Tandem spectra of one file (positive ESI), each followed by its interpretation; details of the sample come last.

{"id": "F1", "precursor": 518.3203, "charge": "1+", "mass": [57.0701,60.0809,71.0854,85.1010,86.0962,104.1068,105.1101,146.9814,313.2730,415.2218,459.2471,460.2508,518.3206], "RelativeIntensity": [13,16,12,11,163,1000,24,189,103,14,576,61,237], "annotation": ["C4H9+","C3H10N+","C5H11+","","C5H12N+","C5H14NO+","","C2H5NaO4P+","C19H37O3+","C19H37NaO6P+ (loss of C5H13NO)","C21H41NaO7P+ (loss of C3H9N)","","C24H50NNaO7P+ (precursor)"]}
Annotation: LPC 16:0, C24H50NO7P, [M+Na]+ (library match). Elutes at 6.5 min.

{"id": "F2", "precursor": 296.2577, "charge": "1+", "mass": [57.0701,62.0602,67.0542,69.0699,71.0855,81.0698,83.0854,93.0698,95.0854,99.0803,107.0854,109.1010,121.1009,123.1166,135.1167,141.1272,279.2313,296.2582], "RelativeIntensity": [366,1000,408,198,384,706,200,213,646,206,172,370,284,249,189,339,605,314], "annotation": ["C4H9+","C2H8NO+","C5H7+","C5H9+","C5H11+","C6H9+","C6H11+","C7H9+","C7H11+","C6H11O+ (loss of C12H23NO)","C8H11+ (loss of C10H23NO2)","C8H13+ (loss of C10H21NO2)","C9H13+ (loss of C9H21NO2)","C9H15+ (loss of C9H19NO2)","C10H15+ (loss of C8H19NO2)","C9H17O+ (loss of C9H17NO)","C18H31O2+ (loss of NH3)","C18H34NO2+ (precursor)"]}
Annotation: Lipid: NAE 16:2 (C18H33NO2, [M+H]+). The chain is known only by its carbons and double bonds. Elutes at 6.5 min.

{"id": "F3", "precursor": 311.2575, "charge": "1+", "mass": [67.0542,69.0698,79.0541,81.0697,93.0697,95.0853,107.0853,109.1010,121.1009,131.0852,135.0802,135.1165,149.0958,163.1113,219.2103,243.2103,261.2208,293.2470], "RelativeIntensity": [678,368,344,1000,706,975,750,515,953,413,367,479,865,401,565,584,818,333], "annotation": ["C5H7+","C5H9+","C6H7+","C6H9+","C7H9+","C7H11+","C8H11+","C8H13+","C9H13+ (loss of C10H22O3)","C10H11+ (loss of C9H24O3)","C9H11O+ (loss of C10H24O2)","C10H15+ (loss of C9H20O3)","C10H13O+ (loss of C9H22O2)","C11H15O+ (loss of C8H20O2)","C16H27+ (loss of C3H8O3)","C18H27+ (loss of CH8O3)","C18H29O+ (loss of CH6O2)","C19H33O2+ (loss of H2O)"]}
Annotation: The ion is C19H35O3+. Elutes at 6.5 min.

{"id": "F4", "precursor": 475.3045, "charge": "1+", "mass": [69.0699,81.0698,83.0854,95.0853,107.0854,119.0854,121.1010,123.1166,133.1009,147.1165,161.1323,191.1065,217.1948,229.1947,433.2315,439.2829,457.2934,475.3048], "RelativeIntensity": [648,256,304,351,738,252,313,413,296,438,242,337,309,360,314,246,443,1000], "annotation": ["C5H9+","C6H9+","C6H11+","C7H11+","C8H11+","C9H11+","C9H13+","C9H15+","C10H13+","C11H15+","C12H17+","C12H15O2+","C16H25+","C17H25+","","C28H39O4+ (loss of 2 H2O)","C28H41O5+ (loss of H2O)","C28H43O6+ (precursor)"]}
Annotation: The ion is C28H43O6+. Elutes at 6.5 min.

{"id": "F5", "precursor": 433.3302, "charge": "1+", "mass": [85.0646,113.0595,121.1010,147.1165,159.1165,161.1321,254.1979,255.2102,256.2137,271.2052,272.2086,273.2208,274.2241,357.2775,414.3062,415.3196,416.3228,433.3312], "RelativeIntensity": [57,59,33,53,39,229,54,243,33,52,107,1000,130,65,55,297,58,137], "annotation": ["C5H9O+","C6H9O2+","","C11H15+","","C12H17+","","C19H27+ (loss of C8H18O4)","","C19H27O+ (loss of C8H18O3)","","C19H29O+ (loss of C8H16O3)","","C24H37O2+ (loss of C3H8O2)","","C27H43O3+ (loss of H2O)","","C27H45O4+ (precursor)"]}
Annotation: Likely formula C27H44O4 ([M+H]+, ion C27H45O4+). Elutes at 6.5 min.

{"id": "F6", "precursor": 375.2135, "charge": "1+", "mass": [81.0698,109.0646,137.0596,165.1268,293.2108,315.1924,316.1957,317.1780,332.1372,333.1504,334.1530,335.1516,335.1890,352.1650,353.1989,358.1065,358.2044,375.2138], "RelativeIntensity": [52,63,121,66,73,1000,135,175,59,99,165,74,292,49,63,50,114,994], "annotation": ["C6H9+","C7H9O+","C8H9O2+","C11H17O+","C18H29O3+ (loss of C2H3NaO2)","C18H28NaO3+ (loss of C2H4O2)","","","","","","","","","","","","C20H32NaO5+ (precursor)"]}
Annotation: Likely formula C20H32O5 ([M+Na]+, ion C20H32NaO5+). Elutes at 6.5 min.

{"id": "F7", "precursor": 344.3150, "charge": "1+", "mass": [56.0497,57.0701,60.0445,69.0698,81.0697,83.0854,88.0755,95.0854,109.1010,252.2681,264.2679,270.2788,282.2785,283.2820,300.2889,301.2924,326.3044,344.3151], "RelativeIntensity": [42,33,1000,35,40,38,761,55,45,40,40,68,400,46,440,54,55,442], "annotation": ["C3H6N+","","C2H6NO+","","C6H9+","","C4H10NO+","C7H11+","C8H13+","","C18H34N+ (loss of C2H8O3)","C17H36NO+ (loss of C3H6O2)","C18H36NO+ (loss of C2H6O2)","","C18H38NO2+ (loss of C2H4O)","","C20H40NO2+ (loss of H2O)","C20H42NO3+ (precursor)"]}
Annotation: Likely formula C20H41NO3 ([M+H]+, ion C20H42NO3+). Elutes at 6.5 min.
Chance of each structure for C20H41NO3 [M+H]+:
  4-(hydroxymethyl)-2-methyl-6-tetradecyl-1,3-oxazinan-5-ol, CCCCCCCCCCCCCCC1OC(C)NC(CO)C1O, p=0.39
  not listed, p=0.61

{"id": "F8", "precursor": 391.2468, "charge": "1+", "mass": [57.0701,71.0854,81.0697,95.0489,95.0853,107.0853,109.1010,121.1009,123.0438,135.1165,141.0543,149.0230,191.1790,251.2000,295.2043,313.2152,373.2364,391.2466], "RelativeIntensity": [132,164,330,166,346,223,266,268,430,218,138,1000,222,319,138,138,293,806], "annotation": ["C4H9+","C5H11+","C6H9+","C6H7O+","C7H11+","C8H11+","C8H13+","C9H13+","C7H7O2+","C10H15+","C7H9O3+","C8H5O3+","C14H23+","C16H27O2+ (loss of C7H8O3)","C21H27O+ (loss of C2H8O4)","C21H29O2+ (loss of C2H6O3)","C23H33O4+ (loss of H2O)","C23H35O5+ (precursor)"]}
Annotation: The ion is C23H35O5+. Elutes at 6.6 min.

{"id": "F9", "precursor": 360.3098, "charge": "1+", "mass": [60.0445,67.0542,81.0697,86.0599,95.0853,102.0548,109.1010,121.1009,252.2680,264.2680,265.2520,282.2784,283.2816,300.2888,306.2784,324.2888,342.2993,343.3024], "RelativeIntensity": [946,81,101,92,105,248,99,85,73,647,220,931,117,155,97,261,1000,136], "annotation": ["C2H6NO+","C5H7+","C6H9+","C4H8NO+","C7H11+","C4H8NO2+","C8H13+","C9H13+","C17H34N+ (loss of C3H8O4)","C18H34N+ (loss of C2H8O4)","C18H33O+ (loss of C2H9NO3)","C18H36NO+ (loss of C2H6O3)","","C18H38NO2+ (loss of C2H4O2)","C20H36NO+ (loss of 3 H2O)","C20H38NO2+ (loss of 2 H2O)","C20H40NO3+ (loss of H2O)",""]}
Annotation: [M+H]+ of Cer 20:0;O3, C20H41NO4; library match, given at the level the spectrum supports. Elutes at 6.6 min.

{"id": "F10", "precursor": 400.2472, "charge": "1+", "mass": [81.0697,84.0442,95.0853,105.0697,107.0853,109.1010,119.0853,145.1009,152.0339,159.1164,170.0443,178.0859,188.0550,196.0965,201.1633,229.1947,382.2358,400.2454], "RelativeIntensity": [154,159,123,220,194,111,117,310,122,139,105,167,209,389,1000,108,191,336], "annotation": ["C6H9+","C4H6NO+","C7H11+","C8H9+","C8H11+","C8H13+","C9H11+","C11H13+","C7H6NO3+","C12H15+","C7H8NO4+","C10H12NO2+","","C10H14NO3+","C15H21+ (loss of C9H13NO4)","","C24H32NO3+ (loss of H2O)","C24H34NO4+ (precursor)"]}
Annotation: Level 3: C24H33NO4 | [M+H]+ | Altersetin or isomer | CC=CC=CC1C=CC2CC(C)CCC2C1(C)C(O)=C1C(=O)C(C(C)O)N=C1O Ambiguous: CC=CC=CC1C=CC2CC(C)CCC2C1(C)C(=O)c1c(O)[nH]c(C(C)O)c1O fits too. Elutes at 6.6 min.

{"id": "F11", "precursor": 299.2574, "charge": "1+", "mass": [55.0544,57.0700,67.0542,69.0698,81.0697,83.0853,95.0853,97.1010,107.0853,109.1010,111.1166,121.1009,133.1008,135.1166,149.1321,245.2259,259.0595,263.2364], "RelativeIntensity": [339,286,283,909,597,906,624,1000,234,447,409,339,239,283,264,360,601,449], "annotation": ["C4H7+","C4H9+","C5H7+","C5H9+","C6H9+","C6H11+","C7H11+","C7H13+","C8H11+ (loss of C10H24O3)","C8H13+ (loss of C10H22O3)","C8H15+ (loss of C10H20O3)","C9H13+ (loss of C9H22O3)","C10H13+ (loss of C8H22O3)","C10H15+ (loss of C8H20O3)","C11H17+ (loss of C7H18O3)","C18H29+ (loss of 3 H2O)","","C18H31O+ (loss of 2 H2O)"]}
Annotation: The ion is C18H35O3+. Elutes at 6.6 min.

{"id": "F12", "precursor": 441.2988, "charge": "1+", "mass": [81.0698,85.0647,95.0853,113.0595,143.0853,159.1164,197.1320,249.1634,267.1739,279.2097,281.1893,299.1998,391.2624,405.2786,409.2725,423.2885,424.2920,441.2998], "RelativeIntensity": [112,434,129,267,126,116,146,341,405,156,800,328,315,136,149,1000,195,676], "annotation": ["C6H9+","C5H9O+","C7H11+","C6H9O2+","C11H11+","C12H15+","C15H17+","C19H21+ (loss of C9H20O4)","C19H23O+ (loss of C9H18O3)","C21H27+ (loss of C7H14O4)","C20H25O+ (loss of C8H16O3)","C20H27O2+ (loss of C8H14O2)","C27H35O2+ (loss of CH6O2)","C28H37O2+ (loss of 2 H2O)","C27H37O3+ (loss of CH4O)","C28H39O3+ (loss of H2O)","","C28H41O4+ (precursor)"]}
Annotation: The ion is C28H41O4+. Elutes at 6.6 min.

{"id": "F13", "precursor": 522.3542, "charge": "1+", "mass": [60.0809,86.0962,104.1068,105.1100,124.9995,184.0730,185.0764,339.2883,434.2946,481.2897,504.3439,522.3546], "RelativeIntensity": [43,138,678,15,50,1000,24,18,12,11,58,217], "annotation": ["C3H10N+","C5H12N+","C5H14NO+","","C2H6O4P+","C5H15NO4P+","","","","","C26H51NO6P+ (loss of H2O)","C26H53NO7P+ (precursor)"]}
Annotation: Level 3: LPC 18:1 | C26H52NO7P | [M+H]+. The chain is known only by its carbons and double bonds. Elutes at 6.7 min.

{"id": "F14", "precursor": 179.1427, "charge": "1+", "mass": [56.9650,67.0542,79.0541,81.0697,83.0490,83.0854,91.0540,93.0697,95.0853,97.0646,105.0697,109.1010,119.0489,119.0853,120.0442,133.1009,161.1321,179.1425], "RelativeIntensity": [139,363,315,502,177,119,265,239,452,223,168,97,105,261,387,229,249,1000], "annotation": ["","C5H7+ (loss of C7H12O)","C6H7+ (loss of C6H12O)","C6H9+ (loss of C6H10O)","C5H7O+ (loss of C7H12)","C6H11+ (loss of C6H8O)","C7H7+ (loss of C5H12O)","C7H9+ (loss of C5H10O)","C7H11+ (loss of C5H8O)","C6H9O+ (loss of C6H10)","C8H9+ (loss of C4H10O)","C8H13+ (loss of C4H6O)","","C9H11+ (loss of C3H8O)","","C10H13+ (loss of C2H6O)","C12H17+ (loss of H2O)","C12H19O+ (precursor)"]}
Annotation: The ion is C12H19O+. Elutes at 6.7 min.

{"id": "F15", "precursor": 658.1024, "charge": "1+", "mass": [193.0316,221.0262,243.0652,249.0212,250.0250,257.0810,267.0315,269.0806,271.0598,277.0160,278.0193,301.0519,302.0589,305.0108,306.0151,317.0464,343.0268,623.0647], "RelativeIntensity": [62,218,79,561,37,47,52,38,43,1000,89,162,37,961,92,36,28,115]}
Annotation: Not annotated. Elutes at 6.7 min.

{"id": "F16", "precursor": 307.2260, "charge": "1+", "mass": [55.0545,67.0542,69.0698,79.0540,81.0334,81.0698,83.0854,93.0697,95.0490,95.0853,105.0697,107.0853,109.0646,137.0595,147.1165,165.1271,275.2000,307.2279], "RelativeIntensity": [119,190,132,134,229,370,241,99,235,207,92,125,602,1000,112,616,210,533], "annotation": ["C4H7+","C5H7+","C5H9+","C6H7+","C5H5O+","C6H9+","C6H11+","C7H9+","C6H7O+","C7H11+","C8H9+","C8H11+","C7H9O+ (loss of C12H22O2)","C8H9O2+ (loss of C11H22O)","C11H15+ (loss of C8H16O3)","C11H17O+ (loss of C8H14O2)","C18H27O2+ (loss of CH4O)","C19H31O3+ (precursor)"]}
Annotation: The ion is C19H31O3+. Elutes at 6.7 min.

{"id": "F17", "precursor": 171.1490, "charge": "1+", "mass": [55.0544,69.0698,72.0443,81.0698,83.0853,84.0443,89.0708,100.1119,107.0854,109.1012,111.0438,125.0596,129.0698,130.0497,143.0853,148.9767,153.0907,171.1490], "RelativeIntensity": [48,35,326,43,109,65,619,51,33,48,50,35,43,109,46,36,34,1000], "annotation": ["C4H7+ (loss of C5H12N2O)","C5H9+ (loss of C4H10N2O)","C3H6NO+ (loss of C6H13N)","C6H9+ (loss of C3H10N2O)","C6H11+ (loss of C3H8N2O)","C4H6NO+ (loss of C5H13N)","C3H9N2O+ (loss of C6H10)","C6H14N+ (loss of C3H5NO)","C8H11+ (loss of CH8N2O)","C8H13+ (loss of CH6N2O)","","","","","","","","C9H19N2O+ (precursor)"]}
Annotation: Likely formula C9H18N2O ([M+H]+, ion C9H19N2O+). Elutes at 6.8 min.
Chance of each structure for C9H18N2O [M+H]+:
  3-Cyclohexyl-1,1-dimethylurea, CN(C)C(=O)NC1CCCCC1, p=0.14
  not listed, p=0.86

{"id": "F18", "precursor": 487.3034, "charge": "1+", "mass": [123.0802,149.1322,163.1118,201.1632,203.1428,219.1739,229.1580,295.2054,313.2155,314.2195,341.2102,359.2212,391.2619,409.2726,410.2765,427.2826,469.2932,487.3041], "RelativeIntensity": [83,67,61,141,104,292,73,93,826,117,418,73,250,1000,157,163,234,304], "annotation": ["C8H11O+","C11H17+","C11H15O+","C15H21+","C14H19O+","C15H23O+","C16H21O+","C21H27O+ (loss of C8H16O5)","C21H29O2+ (loss of C8H14O4)","","C22H29O3+ (loss of C7H14O3)","C22H31O4+ (loss of C7H12O2)","C27H35O2+ (loss of C2H8O4)","C27H37O3+ (loss of C2H6O3)","","C27H39O4+ (loss of C2H4O2)","C29H41O5+ (loss of H2O)","C29H43O6+ (precursor)"]}
Annotation: The ion is C29H43O6+. Elutes at 6.8 min.

{"id": "F19", "precursor": 286.2371, "charge": "1+", "mass": [57.0701,67.0542,69.0335,69.0699,71.0855,76.0392,81.0698,83.0854,85.1010,95.0854,97.1010,109.1010,111.1167,113.0595,123.1166,165.0543,211.2054,268.2995], "RelativeIntensity": [197,52,51,67,181,1000,83,44,92,176,57,86,34,857,40,226,79,183], "annotation": ["C4H9+","C5H7+","","C5H9+","C5H11+","C2H6NO2+","C6H9+","C6H11+","C6H13+","C7H11+ (loss of C9H21NO3)","C7H13+ (loss of C9H19NO3)","C8H13+ (loss of C8H19NO3)","C8H15+ (loss of C8H17NO3)","","C9H15+ (loss of C7H17NO3)","","",""]}
Annotation: Formula C16H31NO3, ion [M+H]+. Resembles Gly-C14:0 (CCCCCCCCCCCCCC(=O)NCC(=O)O) but not peak for peak; possibly an isomer. The spectrum does not place double bonds or branches. Elutes at 6.8 min.

{"id": "F20", "precursor": 377.3195, "charge": "1+", "mass": [57.0701,69.0699,81.0698,83.0854,93.0698,95.0854,107.0854,149.1322,157.1009,158.1043,159.1165,171.1165,197.1321,251.1790,252.1859,253.1945,317.2080,377.3193], "RelativeIntensity": [53,274,60,81,30,45,42,57,384,29,315,91,44,51,29,56,36,1000], "annotation": ["C4H9+","C5H9+","C6H9+","C6H11+","C7H9+","C7H11+","C8H11+","C11H17+","C12H13+","","C12H15+","C13H15+","C15H17+ (loss of C13H24)","C19H23+ (loss of C9H18)","","C19H25+ (loss of C9H16)","","C28H41+ (precursor)"]}
Annotation: The ion is C28H41+. Elutes at 6.8 min.
Chance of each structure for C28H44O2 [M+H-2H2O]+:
  CC1=C(C=CC2=CCCC3(C)C2CCC3C(C)C=CC(C)C(C)C)CC(O)CC1O, p=0.06
  CC(C)C(C)C=CC(C)C1CCC2C3=C(CCC21C)C1(C)CCC(O)CC1(O)C=C3 (in silico), p=0.05
  not listed, p=0.89

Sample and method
Species: Alternaria
Acquired on: Q Exactive
This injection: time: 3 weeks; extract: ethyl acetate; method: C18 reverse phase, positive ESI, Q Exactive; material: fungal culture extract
Dataset: Chemical and Genetic Fungal Diversity
